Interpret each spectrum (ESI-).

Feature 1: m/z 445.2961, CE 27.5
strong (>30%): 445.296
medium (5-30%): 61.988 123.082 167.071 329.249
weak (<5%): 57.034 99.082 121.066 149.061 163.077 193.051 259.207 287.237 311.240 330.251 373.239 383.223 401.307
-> Composition C27H41O5-; not identified further.
Peak formulas, by exact mass: 57.034: C3H5O-; 99.082: C6H11O-; 121.066: C8H9O-; 123.082: C8H11O-; 149.061: C9H9O2-; 163.077: C10H11O2-; 167.071: C9H11O3-; 193.051: C10H9O4-; 259.207: C18H27O-; 329.249: C22H33O2-; 373.239: C23H33O4- loss of C4H8O; 383.223: C24H31O4- loss of C3H10O; 401.307: C26H41O3- loss of CO2; 445.296: C27H41O5- (precursor)

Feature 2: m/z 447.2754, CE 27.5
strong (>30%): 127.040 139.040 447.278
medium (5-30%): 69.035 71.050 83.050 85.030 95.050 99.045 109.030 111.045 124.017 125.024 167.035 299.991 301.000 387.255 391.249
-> Composition C26H39O6-; not identified further.
Peak formulas, by exact mass: 69.035: C4H5O-; 71.050: C4H7O-; 83.050: C5H7O-; 85.030: C4H5O2-; 95.050: C6H7O-; 99.045: C5H7O2-; 109.030: C6H5O2-; 111.045: C6H7O2-; 125.024: C6H5O3-; 127.040: C6H7O3-; 139.040: C7H7O3-; 167.035: C8H7O4-; 387.255: C24H35O4- loss of C2H4O2; 391.249: C23H35O5- loss of C3H4O; 447.278: C26H39O6- (precursor)

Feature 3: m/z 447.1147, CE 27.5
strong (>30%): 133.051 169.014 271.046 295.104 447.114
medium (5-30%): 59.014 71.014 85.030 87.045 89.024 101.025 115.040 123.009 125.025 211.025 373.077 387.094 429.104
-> Composition C18H23O13-; not identified further.
Peak formulas, by exact mass: 59.014: C2H3O2-; 71.014: C3H3O2-; 85.030: C4H5O2-; 87.045: C4H7O2-; 89.024: C3H5O3-; 101.025: C4H5O3-; 115.040: C5H7O3-; 125.025: C6H5O3-; 133.051: C5H9O4-; 169.014: C7H5O5-; 211.025: C9H7O6-; 271.046: C11H11O8-; 295.104: C11H19O9-; 387.094: C16H19O11- loss of C2H4O2; 429.104: C18H21O12- loss of H2O; 447.114: C18H23O13- (precursor)

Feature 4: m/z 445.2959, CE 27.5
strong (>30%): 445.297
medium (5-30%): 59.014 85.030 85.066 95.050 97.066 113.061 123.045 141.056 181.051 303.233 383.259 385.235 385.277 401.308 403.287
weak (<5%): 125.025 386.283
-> Composition C27H41O5-; not identified further.
Peak formulas, by exact mass: 59.014: C2H3O2-; 85.030: C4H5O2-; 85.066: C5H9O-; 95.050: C6H7O-; 97.066: C6H9O-; 113.061: C6H9O2-; 123.045: C7H7O2-; 125.025: C6H5O3-; 141.056: C7H9O3-; 181.051: C9H9O4-; 303.233: C20H31O2-; 383.259: C25H35O3- loss of C2H6O2; 386.283: C25H38O3-•; 401.308: C26H41O3- loss of CO2; 445.297: C27H41O5- (precursor)

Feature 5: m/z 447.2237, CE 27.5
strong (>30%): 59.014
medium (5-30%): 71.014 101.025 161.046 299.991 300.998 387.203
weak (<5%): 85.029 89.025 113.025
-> Composition C21H35O10-; not identified further. Likely class: Prenol lipids.
Peak formulas, by exact mass: 59.014: C2H3O2-; 71.014: C3H3O2-; 85.029: C4H5O2-; 89.025: C3H5O3-; 101.025: C4H5O3-; 113.025: C5H5O3-; 161.046: C6H9O5-; 387.203: C19H31O8- loss of C2H4O2

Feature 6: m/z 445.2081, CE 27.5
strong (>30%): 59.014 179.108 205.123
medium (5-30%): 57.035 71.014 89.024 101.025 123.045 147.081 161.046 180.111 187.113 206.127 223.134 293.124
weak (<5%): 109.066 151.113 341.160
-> Composition C21H33O10-; not identified further.
Peak formulas, by exact mass: 57.035: C3H5O-; 59.014: C2H3O2-; 71.014: C3H3O2-; 89.024: C3H5O3-; 101.025: C4H5O3-; 123.045: C7H7O2-; 147.081: C10H11O-; 151.113: C10H15O-; 161.046: C6H9O5-; 179.108: C11H15O2-; 187.113: C13H15O-; 205.123: C13H17O2-; 223.134: C13H19O3-; 293.124: C12H21O8-

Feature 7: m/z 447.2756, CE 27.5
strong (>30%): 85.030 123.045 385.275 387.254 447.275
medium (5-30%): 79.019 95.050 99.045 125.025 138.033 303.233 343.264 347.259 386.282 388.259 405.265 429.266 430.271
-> Composition C26H39O6-; not identified further.
Peak formulas, by exact mass: 79.019: C5H3O-; 85.030: C4H5O2-; 95.050: C6H7O-; 99.045: C5H7O2-; 123.045: C7H7O2-; 125.025: C6H5O3-; 303.233: C20H31O2-; 343.264: C23H35O2-; 347.259: C22H35O3-; 385.275: C25H37O3- loss of CH2O3; 387.254: C24H35O4- loss of C2H4O2; 405.265: C24H37O5- loss of C2H2O; 429.266: C26H37O5- loss of H2O; 447.275: C26H39O6- (precursor)

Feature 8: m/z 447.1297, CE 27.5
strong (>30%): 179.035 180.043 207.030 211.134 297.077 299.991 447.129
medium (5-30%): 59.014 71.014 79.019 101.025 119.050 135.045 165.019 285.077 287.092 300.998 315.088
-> Likely formula C22H24O10 ([M-H]-, ion C22H23O10-).
Ranked candidates for C22H24O10 [M-H]-: 0.19 Cc1c(O)c(C)c2c(c1O)C(=O)C(OC1OCC(O)C(O)C1O)C(c1ccc(O)cc1)O2 (in silico); 0.81 something else
Peak formulas, by exact mass: 59.014: C2H3O2-; 71.014: C3H3O2-; 79.019: C5H3O-; 101.025: C4H5O3-; 119.050: C8H7O-; 135.045: C8H7O2-; 165.019: C8H5O4-; 179.035: C9H7O4-; 180.043: C9H8O4-•; 207.030: C10H7O5-; 285.077: C16H13O5-; 287.092: C16H15O5-; 297.077: C17H13O5-; 315.088: C17H15O6-; 447.129: C22H23O10- (precursor)

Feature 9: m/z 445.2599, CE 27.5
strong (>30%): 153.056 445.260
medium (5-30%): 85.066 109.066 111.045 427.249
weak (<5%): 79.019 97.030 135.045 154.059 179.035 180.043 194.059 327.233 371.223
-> Composition C26H37O6-; not identified further.
Peak formulas, by exact mass: 79.019: C5H3O-; 85.066: C5H9O-; 109.066: C7H9O-; 111.045: C6H7O2-; 153.056: C8H9O3-; 179.035: C9H7O4-; 327.233: C22H31O2-; 371.223: C23H31O4- loss of C3H6O2; 427.249: C26H35O5- loss of H2O; 445.260: C26H37O6- (precursor)

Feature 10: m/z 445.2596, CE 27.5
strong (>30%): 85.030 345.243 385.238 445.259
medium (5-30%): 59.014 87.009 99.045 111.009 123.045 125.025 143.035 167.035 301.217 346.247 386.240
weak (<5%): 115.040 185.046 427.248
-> Composition C26H37O6-; not identified further.
Peak formulas, by exact mass: 59.014: C2H3O2-; 85.030: C4H5O2-; 87.009: C3H3O3-; 99.045: C5H7O2-; 111.009: C5H3O3-; 115.040: C5H7O3-; 123.045: C7H7O2-; 125.025: C6H5O3-; 143.035: C6H7O4-; 167.035: C8H7O4-; 185.046: C8H9O5-; 345.243: C22H33O3-; 385.238: C24H33O4- loss of C2H4O2; 445.259: C26H37O6- (precursor)

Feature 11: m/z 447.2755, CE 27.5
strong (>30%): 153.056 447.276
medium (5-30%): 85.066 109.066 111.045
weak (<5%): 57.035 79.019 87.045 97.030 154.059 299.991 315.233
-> Composition C26H39O6-; not identified further.
Peak formulas, by exact mass: 57.035: C3H5O-; 85.066: C5H9O-; 87.045: C4H7O2-; 97.030: C5H5O2-; 109.066: C7H9O-; 111.045: C6H7O2-; 153.056: C8H9O3-; 447.276: C26H39O6- (precursor)

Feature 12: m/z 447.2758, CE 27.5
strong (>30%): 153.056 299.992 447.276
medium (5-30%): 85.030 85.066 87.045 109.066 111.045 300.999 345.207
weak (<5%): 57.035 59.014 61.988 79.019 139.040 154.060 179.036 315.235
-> Composition C26H39O6-; not identified further.
Peak formulas, by exact mass: 57.035: C3H5O-; 59.014: C2H3O2-; 79.019: C5H3O-; 85.030: C4H5O2-; 85.066: C5H9O-; 87.045: C4H7O2-; 109.066: C7H9O-; 111.045: C6H7O2-; 139.040: C7H7O3-; 153.056: C8H9O3-; 179.036: C9H7O4-; 345.207: C21H29O4-; 447.276: C26H39O6- (precursor)

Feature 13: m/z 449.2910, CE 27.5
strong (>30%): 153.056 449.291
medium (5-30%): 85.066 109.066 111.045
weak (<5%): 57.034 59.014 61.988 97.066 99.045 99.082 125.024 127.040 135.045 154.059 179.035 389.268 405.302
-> Composition C26H41O6-; not identified further.
Peak formulas, by exact mass: 57.034: C3H5O-; 59.014: C2H3O2-; 85.066: C5H9O-; 97.066: C6H9O-; 99.045: C5H7O2-; 99.082: C6H11O-; 109.066: C7H9O-; 111.045: C6H7O2-; 125.024: C6H5O3-; 127.040: C6H7O3-; 135.045: C8H7O2-; 153.056: C8H9O3-; 179.035: C9H7O4-; 405.302: C25H41O4- loss of CO2; 449.291: C26H41O6- (precursor)

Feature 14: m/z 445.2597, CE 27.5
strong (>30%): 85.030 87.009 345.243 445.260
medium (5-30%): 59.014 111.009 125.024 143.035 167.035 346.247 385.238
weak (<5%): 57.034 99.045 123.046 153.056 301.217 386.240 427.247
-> Composition C26H37O6-; not identified further.
Peak formulas, by exact mass: 59.014: C2H3O2-; 85.030: C4H5O2-; 87.009: C3H3O3-; 99.045: C5H7O2-; 111.009: C5H3O3-; 123.046: C7H7O2-; 125.024: C6H5O3-; 143.035: C6H7O4-; 153.056: C8H9O3-; 167.035: C8H7O4-; 345.243: C22H33O3-; 385.238: C24H33O4- loss of C2H4O2; 445.260: C26H37O6- (precursor)

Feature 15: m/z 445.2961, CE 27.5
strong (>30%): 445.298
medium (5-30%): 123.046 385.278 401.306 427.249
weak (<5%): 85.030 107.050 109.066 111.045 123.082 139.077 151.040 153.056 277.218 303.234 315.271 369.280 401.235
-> Composition C27H41O5-; not identified further.
Peak formulas, by exact mass: 85.030: C4H5O2-; 107.050: C7H7O-; 109.066: C7H9O-; 111.045: C6H7O2-; 123.046: C7H7O2-; 123.082: C8H11O-; 139.077: C8H11O2-; 151.040: C8H7O3-; 153.056: C8H9O3-; 277.218: C18H29O2-; 303.234: C20H31O2-; 315.271: C22H35O-; 369.280: C25H37O2- loss of C2H4O3; 401.235: C24H33O5- loss of C3H8; 401.306: C26H41O3- loss of CO2; 445.298: C27H41O5- (precursor)

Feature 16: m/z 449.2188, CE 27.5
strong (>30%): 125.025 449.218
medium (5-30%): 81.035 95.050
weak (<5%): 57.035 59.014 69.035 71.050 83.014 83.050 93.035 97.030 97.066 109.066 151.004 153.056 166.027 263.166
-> Composition C24H33O8-; not identified further.
Peak formulas, by exact mass: 57.035: C3H5O-; 59.014: C2H3O2-; 69.035: C4H5O-; 81.035: C5H5O-; 83.014: C4H3O2-; 83.050: C5H7O-; 95.050: C6H7O-; 97.030: C5H5O2-; 125.025: C6H5O3-; 153.056: C8H9O3-; 263.166: C16H23O3-; 449.218: C24H33O8- (precursor)

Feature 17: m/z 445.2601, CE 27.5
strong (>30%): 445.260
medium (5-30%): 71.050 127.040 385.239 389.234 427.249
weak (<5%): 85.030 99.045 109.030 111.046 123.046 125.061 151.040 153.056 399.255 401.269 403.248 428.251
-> Composition C26H37O6-; not identified further.
Peak formulas, by exact mass: 71.050: C4H7O-; 85.030: C4H5O2-; 99.045: C5H7O2-; 109.030: C6H5O2-; 111.046: C6H7O2-; 123.046: C7H7O2-; 125.061: C7H9O2-; 127.040: C6H7O3-; 151.040: C8H7O3-; 153.056: C8H9O3-; 385.239: C24H33O4- loss of C2H4O2; 389.234: C23H33O5- loss of C3H4O; 399.255: C25H35O4- loss of CH2O2; 427.249: C26H35O5- loss of H2O; 445.260: C26H37O6- (precursor)

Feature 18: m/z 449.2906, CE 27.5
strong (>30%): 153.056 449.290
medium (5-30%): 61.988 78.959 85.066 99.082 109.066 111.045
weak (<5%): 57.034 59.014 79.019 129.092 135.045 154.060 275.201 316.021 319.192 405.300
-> Composition C26H41O6-; not identified further.
Peak formulas, by exact mass: 57.034: C3H5O-; 59.014: C2H3O2-; 85.066: C5H9O-; 99.082: C6H11O-; 109.066: C7H9O-; 111.045: C6H7O2-; 129.092: C7H13O2-; 153.056: C8H9O3-; 449.290: C26H41O6- (precursor)

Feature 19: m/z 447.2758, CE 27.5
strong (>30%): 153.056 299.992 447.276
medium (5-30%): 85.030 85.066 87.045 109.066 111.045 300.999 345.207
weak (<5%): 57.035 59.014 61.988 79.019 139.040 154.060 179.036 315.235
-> Composition C26H39O6-; not identified further.
Peak formulas, by exact mass: 57.035: C3H5O-; 59.014: C2H3O2-; 79.019: C5H3O-; 85.030: C4H5O2-; 85.066: C5H9O-; 87.045: C4H7O2-; 109.066: C7H9O-; 111.045: C6H7O2-; 139.040: C7H7O3-; 153.056: C8H9O3-; 179.036: C9H7O4-; 345.207: C21H29O4-; 447.276: C26H39O6- (precursor)

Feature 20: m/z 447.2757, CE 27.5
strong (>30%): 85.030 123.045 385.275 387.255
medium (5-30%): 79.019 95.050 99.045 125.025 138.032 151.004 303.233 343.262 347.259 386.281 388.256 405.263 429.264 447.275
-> Composition C26H39O6-; not identified further.
Peak formulas, by exact mass: 79.019: C5H3O-; 85.030: C4H5O2-; 95.050: C6H7O-; 99.045: C5H7O2-; 123.045: C7H7O2-; 125.025: C6H5O3-; 303.233: C20H31O2-; 347.259: C22H35O3-; 385.275: C25H37O3- loss of CH2O3; 387.255: C24H35O4- loss of C2H4O2; 429.264: C26H37O5- loss of H2O; 447.275: C26H39O6- (precursor)

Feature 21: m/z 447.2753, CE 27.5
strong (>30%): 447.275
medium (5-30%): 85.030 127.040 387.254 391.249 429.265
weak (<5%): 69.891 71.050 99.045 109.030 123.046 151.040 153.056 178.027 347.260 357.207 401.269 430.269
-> Composition C26H39O6-; not identified further.
Peak formulas, by exact mass: 71.050: C4H7O-; 85.030: C4H5O2-; 99.045: C5H7O2-; 109.030: C6H5O2-; 123.046: C7H7O2-; 127.040: C6H7O3-; 151.040: C8H7O3-; 153.056: C8H9O3-; 178.027: C9H6O4-•; 347.260: C22H35O3-; 357.207: C22H29O4- loss of C4H10O2; 387.254: C24H35O4- loss of C2H4O2; 391.249: C23H35O5- loss of C3H4O; 429.265: C26H37O5- loss of H2O; 447.275: C26H39O6- (precursor)

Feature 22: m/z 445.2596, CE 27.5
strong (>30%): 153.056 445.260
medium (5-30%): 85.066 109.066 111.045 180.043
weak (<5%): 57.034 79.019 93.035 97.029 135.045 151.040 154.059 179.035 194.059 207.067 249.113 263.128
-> Composition C26H37O6-; not identified further.
Peak formulas, by exact mass: 57.034: C3H5O-; 79.019: C5H3O-; 85.066: C5H9O-; 93.035: C6H5O-; 97.029: C5H5O2-; 109.066: C7H9O-; 111.045: C6H7O2-; 135.045: C8H7O2-; 153.056: C8H9O3-; 179.035: C9H7O4-; 180.043: C9H8O4-•; 207.067: C11H11O4-; 249.113: C14H17O4-; 263.128: C15H19O4-; 445.260: C26H37O6- (precursor)

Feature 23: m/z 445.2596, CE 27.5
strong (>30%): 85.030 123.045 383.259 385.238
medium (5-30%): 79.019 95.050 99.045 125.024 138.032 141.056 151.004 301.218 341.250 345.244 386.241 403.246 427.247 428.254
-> Composition C26H37O6-; not identified further.
Peak formulas, by exact mass: 79.019: C5H3O-; 85.030: C4H5O2-; 95.050: C6H7O-; 99.045: C5H7O2-; 123.045: C7H7O2-; 125.024: C6H5O3-; 141.056: C7H9O3-; 301.218: C20H29O2-; 341.250: C23H33O2-; 345.244: C22H33O3-; 383.259: C25H35O3- loss of CH2O3; 385.238: C24H33O4- loss of C2H4O2

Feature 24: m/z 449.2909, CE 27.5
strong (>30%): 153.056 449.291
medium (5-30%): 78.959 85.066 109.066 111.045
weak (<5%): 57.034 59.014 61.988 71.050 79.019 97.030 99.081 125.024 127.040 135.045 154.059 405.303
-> Composition C26H41O6-; not identified further.
Peak formulas, by exact mass: 57.034: C3H5O-; 59.014: C2H3O2-; 71.050: C4H7O-; 79.019: C5H3O-; 85.066: C5H9O-; 97.030: C5H5O2-; 99.081: C6H11O-; 109.066: C7H9O-; 111.045: C6H7O2-; 125.024: C6H5O3-; 127.040: C6H7O3-; 135.045: C8H7O2-; 153.056: C8H9O3-; 449.291: C26H41O6- (precursor)

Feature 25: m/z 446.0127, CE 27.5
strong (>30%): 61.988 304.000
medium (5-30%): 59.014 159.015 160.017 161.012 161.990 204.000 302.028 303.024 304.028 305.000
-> No confident match or formula.

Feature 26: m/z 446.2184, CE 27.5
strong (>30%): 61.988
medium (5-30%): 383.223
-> Best ion formula, uncertain: C24H32NO7-.

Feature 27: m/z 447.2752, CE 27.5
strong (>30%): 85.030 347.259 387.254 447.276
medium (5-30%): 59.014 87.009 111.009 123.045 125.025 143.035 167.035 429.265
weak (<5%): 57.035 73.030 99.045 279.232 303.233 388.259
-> Composition C26H39O6-; not identified further.
Peak formulas, by exact mass: 57.035: C3H5O-; 59.014: C2H3O2-; 73.030: C3H5O2-; 85.030: C4H5O2-; 87.009: C3H3O3-; 99.045: C5H7O2-; 111.009: C5H3O3-; 123.045: C7H7O2-; 125.025: C6H5O3-; 143.035: C6H7O4-; 167.035: C8H7O4-; 303.233: C20H31O2-; 347.259: C22H35O3-; 387.254: C24H35O4- loss of C2H4O2; 429.265: C26H37O5- loss of H2O; 447.276: C26H39O6- (precursor)

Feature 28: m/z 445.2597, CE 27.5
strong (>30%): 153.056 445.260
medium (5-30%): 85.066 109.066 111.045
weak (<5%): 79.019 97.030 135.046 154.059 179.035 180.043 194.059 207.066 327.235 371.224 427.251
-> Composition C26H37O6-; not identified further.
Peak formulas, by exact mass: 85.066: C5H9O-; 109.066: C7H9O-; 111.045: C6H7O2-; 153.056: C8H9O3-; 179.035: C9H7O4-; 371.224: C23H31O4- loss of C3H6O2; 427.251: C26H35O5- loss of H2O; 445.260: C26H37O6- (precursor)

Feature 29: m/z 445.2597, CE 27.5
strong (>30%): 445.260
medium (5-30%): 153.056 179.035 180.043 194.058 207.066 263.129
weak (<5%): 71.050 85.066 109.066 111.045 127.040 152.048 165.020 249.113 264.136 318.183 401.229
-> Composition C26H37O6-; not identified further.
Peak formulas, by exact mass: 71.050: C4H7O-; 85.066: C5H9O-; 109.066: C7H9O-; 111.045: C6H7O2-; 127.040: C6H7O3-; 152.048: C8H8O3-•; 153.056: C8H9O3-; 165.020: C8H5O4-; 179.035: C9H7O4-; 180.043: C9H8O4-•; 194.058: C10H10O4-•; 207.066: C11H11O4-; 249.113: C14H17O4-; 263.129: C15H19O4-; 318.183: C19H26O4-•; 445.260: C26H37O6- (precursor)

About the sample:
Study organism: Syzygium hancei
Mass spectrometer: Q Exactive
Dataset: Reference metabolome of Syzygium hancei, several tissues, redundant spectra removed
